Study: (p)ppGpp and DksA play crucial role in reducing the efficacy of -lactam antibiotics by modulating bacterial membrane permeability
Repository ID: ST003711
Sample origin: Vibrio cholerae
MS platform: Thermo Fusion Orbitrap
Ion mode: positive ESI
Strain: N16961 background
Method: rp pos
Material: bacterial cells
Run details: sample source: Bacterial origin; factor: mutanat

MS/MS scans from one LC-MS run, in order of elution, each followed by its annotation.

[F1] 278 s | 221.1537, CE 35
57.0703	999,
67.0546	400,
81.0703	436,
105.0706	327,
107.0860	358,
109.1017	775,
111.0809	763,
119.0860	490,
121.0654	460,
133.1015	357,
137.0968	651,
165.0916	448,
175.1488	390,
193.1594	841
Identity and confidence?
The ion is C14H21O2+.
Peak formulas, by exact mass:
m/z 193.1594 C13H21O+ (CO lost)
m/z 175.1488 C13H19+ (CH2O2 lost)
m/z 165.0916 C10H13O2+ (C4H8 lost)
m/z 137.0968 C9H13O+ (C5H8O lost)
m/z 133.1015 C10H13+ (C4H8O2 lost)
m/z 121.0654 C8H9O+ (C6H12O lost)
m/z 119.0860 C9H11+ (C5H10O2 lost)
m/z 111.0809 C7H11O+ (C7H10O lost)
m/z 109.1017 C8H13+ (C6H8O2 lost)
m/z 107.0860 C8H11+ (C6H10O2 lost)
m/z 105.0706 C8H9+ (C6H12O2 lost)
m/z 81.0703 C6H9+ (C8H12O2 lost)
m/z 67.0546 C5H7+ (C9H14O2 lost)
m/z 57.0703 C4H9+ (C10H12O2 lost)

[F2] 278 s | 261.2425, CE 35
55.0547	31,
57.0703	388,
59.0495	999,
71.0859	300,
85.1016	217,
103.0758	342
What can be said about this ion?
C15H33O3+; most likely C15H32O3 as [M+H]+. No structure assigned.
Chance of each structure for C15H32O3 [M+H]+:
1-[2-(2-methoxyethoxy)ethoxy]decane, CCCCCCCCCCOCCOCCOC 45%
other 55%
Peak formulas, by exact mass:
m/z 103.0758 C5H11O2+ (C10H22O lost)
m/z 85.1016 C6H13+ (C9H20O3 lost)
m/z 71.0859 C5H11+ (C10H22O3 lost)
m/z 59.0495 C3H7O+
m/z 57.0703 C4H9+

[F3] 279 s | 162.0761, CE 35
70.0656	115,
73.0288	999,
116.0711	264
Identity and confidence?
The ion is C6H12NO4+.
Peak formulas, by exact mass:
m/z 116.0711 C5H10NO2+ (CH2O2 lost)
m/z 73.0288 C3H5O2+ (C3H7NO2 lost)
m/z 70.0656 C4H8N+ (C2H4O4 lost)

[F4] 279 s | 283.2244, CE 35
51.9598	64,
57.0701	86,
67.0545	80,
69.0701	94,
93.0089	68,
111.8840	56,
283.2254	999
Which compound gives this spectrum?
C15H32NaO3+; most likely C15H32O3 as [M+Na]+. No structure assigned. Another ion of the same compound would help confirm this.
Peak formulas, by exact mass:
m/z 283.2254 C15H32NaO3+ precursor
m/z 69.0701 C5H9+
m/z 67.0545 C5H7+
m/z 57.0701 C4H9+

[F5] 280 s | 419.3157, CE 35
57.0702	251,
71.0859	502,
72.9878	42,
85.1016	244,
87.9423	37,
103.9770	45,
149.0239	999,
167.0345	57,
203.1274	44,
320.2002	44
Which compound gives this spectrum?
C26H43O4+ fits the precursor and fragments; [M+H]+ of C26H42O4. Structure not assigned.
Peak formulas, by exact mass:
m/z 167.0345 C8H7O4+
m/z 149.0239 C8H5O3+
m/z 85.1016 C6H13+
m/z 71.0859 C5H11+
m/z 57.0702 C4H9+

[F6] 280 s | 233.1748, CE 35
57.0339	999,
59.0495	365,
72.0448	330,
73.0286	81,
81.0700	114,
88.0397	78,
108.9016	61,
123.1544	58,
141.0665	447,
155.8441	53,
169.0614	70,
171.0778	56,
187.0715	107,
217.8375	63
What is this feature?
The ion is C12H25O4+.
Peak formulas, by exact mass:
m/z 81.0700 C6H9+ (C6H16O4 lost)
m/z 73.0286 C3H5O2+ (C9H20O2 lost)
m/z 59.0495 C3H7O+ (C9H18O3 lost)
m/z 57.0339 C3H5O+ (C9H20O3 lost)

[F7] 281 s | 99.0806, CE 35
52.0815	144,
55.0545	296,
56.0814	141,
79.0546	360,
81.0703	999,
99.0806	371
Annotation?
The ion is C6H11O+.
Chance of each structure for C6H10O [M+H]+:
Cyclohexanone, O=C1CCCCC1 13%
1-methyl-2-methylidenecyclobutan-1-ol, C=C1CCC1(C)O 6%
2-cycloprop-2-en-1-ylpropan-1-ol, CC(CO)C1C=C1 3%
other 78%
Peak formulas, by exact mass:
m/z 99.0806 C6H11O+ precursor
m/z 81.0703 C6H9+ (H2O lost)
m/z 55.0545 C4H7+ (C2H4O lost)

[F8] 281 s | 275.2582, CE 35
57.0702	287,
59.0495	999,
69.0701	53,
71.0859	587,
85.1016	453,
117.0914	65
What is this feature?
C16H35O3+; most likely C16H34O3 as [M+H]+. No structure assigned.
Chance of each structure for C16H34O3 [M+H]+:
1-(1-decoxypropan-2-yloxy)propan-2-ol, CCCCCCCCCCOCC(C)OCC(C)O 11%
CC(C)CCCC(C)CCOCC(C)OCC(C)O (in silico) 8%
other 81%
Peak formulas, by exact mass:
m/z 117.0914 C6H13O2+ (C10H22O lost)
m/z 85.1016 C6H13+ (C10H22O3 lost)
m/z 71.0859 C5H11+
m/z 69.0701 C5H9+
m/z 59.0495 C3H7O+
m/z 57.0702 C4H9+

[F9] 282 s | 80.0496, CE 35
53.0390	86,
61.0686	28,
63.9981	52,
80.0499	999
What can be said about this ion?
The ion is C5H6N+.
Peak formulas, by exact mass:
m/z 80.0499 C5H6N+ precursor
m/z 53.0390 C4H5+ (HCN lost)

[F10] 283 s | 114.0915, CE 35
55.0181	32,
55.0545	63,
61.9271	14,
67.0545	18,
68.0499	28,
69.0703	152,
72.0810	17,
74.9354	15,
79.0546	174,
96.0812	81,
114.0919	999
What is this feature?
The ion is C6H12NO+.
Peak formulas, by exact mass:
m/z 114.0919 C6H12NO+ precursor
m/z 96.0812 C6H10N+ (H2O lost)
m/z 79.0546 C6H7+ (H2O + NH3 lost)
m/z 72.0810 C4H10N+ (C2H2O lost)
m/z 69.0703 C5H9+ (CH3NO lost)
m/z 68.0499 C4H6N+ (C2H6O lost)
m/z 67.0545 C5H7+ (CH5NO lost)
m/z 55.0545 C4H7+ (C2H5NO lost)
m/z 55.0181 C3H3O+ (C3H9N lost)

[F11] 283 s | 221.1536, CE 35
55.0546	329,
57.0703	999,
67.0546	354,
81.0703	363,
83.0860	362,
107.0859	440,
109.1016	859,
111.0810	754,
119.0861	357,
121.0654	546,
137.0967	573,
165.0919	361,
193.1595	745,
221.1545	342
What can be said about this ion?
The ion is C14H21O2+.
Peak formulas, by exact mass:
m/z 221.1545 C14H21O2+ precursor
m/z 193.1595 C13H21O+ (CO lost)
m/z 165.0919 C10H13O2+ (C4H8 lost)
m/z 137.0967 C9H13O+ (C5H8O lost)
m/z 121.0654 C8H9O+ (C6H12O lost)
m/z 119.0861 C9H11+ (C5H10O2 lost)
m/z 111.0810 C7H11O+ (C7H10O lost)
m/z 109.1016 C8H13+ (C6H8O2 lost)
m/z 107.0859 C8H11+ (C6H10O2 lost)
m/z 83.0860 C6H11+ (C8H10O2 lost)
m/z 81.0703 C6H9+ (C8H12O2 lost)
m/z 67.0546 C5H7+ (C9H14O2 lost)
m/z 57.0703 C4H9+ (C10H12O2 lost)
m/z 55.0546 C4H7+ (C10H14O2 lost)

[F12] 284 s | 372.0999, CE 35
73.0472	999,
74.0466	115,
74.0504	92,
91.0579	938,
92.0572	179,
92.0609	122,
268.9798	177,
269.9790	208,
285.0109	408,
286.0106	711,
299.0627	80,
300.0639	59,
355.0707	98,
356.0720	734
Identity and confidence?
No confident match or formula.

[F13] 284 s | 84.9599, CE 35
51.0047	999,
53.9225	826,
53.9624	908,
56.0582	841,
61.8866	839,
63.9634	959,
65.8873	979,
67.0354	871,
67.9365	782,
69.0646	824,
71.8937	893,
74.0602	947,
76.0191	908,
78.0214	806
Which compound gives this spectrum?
Not annotated.

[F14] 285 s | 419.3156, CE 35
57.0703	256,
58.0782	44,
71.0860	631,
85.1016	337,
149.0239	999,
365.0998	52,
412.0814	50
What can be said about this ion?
Formula C26H42O4 ([M+H]+), rings plus double bonds: 6. No structure assigned.
Peak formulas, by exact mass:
m/z 149.0239 C8H5O3+
m/z 85.1016 C6H13+
m/z 71.0860 C5H11+
m/z 57.0703 C4H9+

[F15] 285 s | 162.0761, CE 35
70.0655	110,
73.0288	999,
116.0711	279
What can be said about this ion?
The ion is C6H12NO4+.
Peak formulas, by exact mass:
m/z 116.0711 C5H10NO2+ (CH2O2 lost)
m/z 73.0288 C3H5O2+ (C3H7NO2 lost)
m/z 70.0655 C4H8N+ (C2H4O4 lost)

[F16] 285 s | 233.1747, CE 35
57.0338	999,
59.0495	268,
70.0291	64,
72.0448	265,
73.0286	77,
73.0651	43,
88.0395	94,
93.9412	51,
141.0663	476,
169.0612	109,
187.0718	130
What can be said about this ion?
The ion is C12H25O4+.
Peak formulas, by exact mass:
m/z 73.0651 C4H9O+ (C8H16O3 lost)
m/z 73.0286 C3H5O2+ (C9H20O2 lost)
m/z 59.0495 C3H7O+ (C9H18O3 lost)
m/z 57.0338 C3H5O+ (C9H20O3 lost)

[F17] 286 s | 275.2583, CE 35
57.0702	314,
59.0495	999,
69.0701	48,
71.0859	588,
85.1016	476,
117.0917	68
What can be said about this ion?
C16H35O3+; most likely C16H34O3 as [M+H]+. No structure assigned.
Chance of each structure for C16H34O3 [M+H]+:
1-(1-decoxypropan-2-yloxy)propan-2-ol, CCCCCCCCCCOCC(C)OCC(C)O 11%
CC(C)CCCC(C)CCOCC(C)OCC(C)O (in silico) 8%
other 81%
Peak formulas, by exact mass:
m/z 117.0917 C6H13O2+ (C10H22O lost)
m/z 85.1016 C6H13+ (C10H22O3 lost)
m/z 71.0859 C5H11+
m/z 69.0701 C5H9+
m/z 59.0495 C3H7O+
m/z 57.0702 C4H9+

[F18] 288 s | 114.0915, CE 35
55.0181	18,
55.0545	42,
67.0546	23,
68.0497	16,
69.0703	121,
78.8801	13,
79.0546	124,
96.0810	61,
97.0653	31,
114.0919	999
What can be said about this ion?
The ion is C6H12NO+.
Peak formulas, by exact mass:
m/z 114.0919 C6H12NO+ precursor
m/z 97.0653 C6H9O+ (NH3 lost)
m/z 96.0810 C6H10N+ (H2O lost)
m/z 79.0546 C6H7+ (H2O + NH3 lost)
m/z 69.0703 C5H9+ (CH3NO lost)
m/z 68.0497 C4H6N+ (C2H6O lost)
m/z 67.0546 C5H7+ (CH5NO lost)
m/z 55.0545 C4H7+ (C2H5NO lost)
m/z 55.0181 C3H3O+ (C3H9N lost)

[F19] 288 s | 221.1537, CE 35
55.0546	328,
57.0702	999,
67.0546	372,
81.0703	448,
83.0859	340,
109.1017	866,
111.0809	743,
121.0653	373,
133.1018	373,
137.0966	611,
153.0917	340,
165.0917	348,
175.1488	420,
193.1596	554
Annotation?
The ion is C14H21O2+.
Peak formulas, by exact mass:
m/z 193.1596 C13H21O+ (CO lost)
m/z 175.1488 C13H19+ (CH2O2 lost)
m/z 165.0917 C10H13O2+ (C4H8 lost)
m/z 153.0917 C9H13O2+ (C5H8 lost)
m/z 137.0966 C9H13O+ (C5H8O lost)
m/z 133.1018 C10H13+ (C4H8O2 lost)
m/z 121.0653 C8H9O+ (C6H12O lost)
m/z 111.0809 C7H11O+ (C7H10O lost)
m/z 109.1017 C8H13+ (C6H8O2 lost)
m/z 83.0859 C6H11+ (C8H10O2 lost)
m/z 81.0703 C6H9+ (C8H12O2 lost)
m/z 67.0546 C5H7+ (C9H14O2 lost)
m/z 57.0702 C4H9+ (C10H12O2 lost)
m/z 55.0546 C4H7+ (C10H14O2 lost)

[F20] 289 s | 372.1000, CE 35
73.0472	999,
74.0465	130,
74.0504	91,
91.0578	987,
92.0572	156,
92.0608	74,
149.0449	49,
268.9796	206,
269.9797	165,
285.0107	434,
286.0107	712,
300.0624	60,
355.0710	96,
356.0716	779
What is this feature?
Unassigned.
